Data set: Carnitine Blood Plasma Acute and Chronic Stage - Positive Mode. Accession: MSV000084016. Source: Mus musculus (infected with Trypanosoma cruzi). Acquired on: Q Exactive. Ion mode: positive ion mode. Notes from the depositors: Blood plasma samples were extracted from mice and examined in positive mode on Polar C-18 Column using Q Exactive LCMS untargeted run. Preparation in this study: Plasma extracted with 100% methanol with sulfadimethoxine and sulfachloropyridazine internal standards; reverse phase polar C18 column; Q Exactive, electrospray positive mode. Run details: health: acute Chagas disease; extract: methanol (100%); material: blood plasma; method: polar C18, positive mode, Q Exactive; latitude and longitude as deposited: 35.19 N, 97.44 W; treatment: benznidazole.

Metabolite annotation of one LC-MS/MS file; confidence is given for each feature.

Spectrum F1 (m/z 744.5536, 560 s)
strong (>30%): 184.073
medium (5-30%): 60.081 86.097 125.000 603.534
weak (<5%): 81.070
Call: Ion formula C41H79NO8P+; adduct and structure open. Class: Glycerophospholipids.
Annotated peaks: m/z 60.081 C3H10N+; m/z 81.070 C6H9+; m/z 86.097 C5H12N+; m/z 125.000 C2H6O4P+; m/z 184.073 C5H15NO4P+; m/z 603.534 C39H71O4+

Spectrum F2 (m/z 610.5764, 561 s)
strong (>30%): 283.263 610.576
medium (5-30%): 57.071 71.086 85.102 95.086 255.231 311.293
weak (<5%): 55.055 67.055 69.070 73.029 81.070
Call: Ion formula C38H76NO4+; adduct and structure open.
Annotated peaks: m/z 55.055 C4H7+; m/z 57.071 C4H9+; m/z 67.055 C5H7+; m/z 69.070 C5H9+; m/z 71.086 C5H11+; m/z 73.029 C3H5O2+; m/z 81.070 C6H9+; m/z 85.102 C6H13+; m/z 95.086 C7H11+; m/z 255.231 C16H31O2+; m/z 283.263 C18H35O2+; m/z 610.576 C38H76NO4+ (precursor)

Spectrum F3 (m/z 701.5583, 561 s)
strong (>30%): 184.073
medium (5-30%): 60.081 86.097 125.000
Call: sphingomyelin; SM 34:2;O2; C39H77N2O6P; [M+H]+. Sum composition; the individual chains are not resolved.
Annotated peaks: m/z 60.081 C3H10N+; m/z 86.097 C5H12N+; m/z 125.000 C2H6O4P+; m/z 184.073 C5H15NO4P+
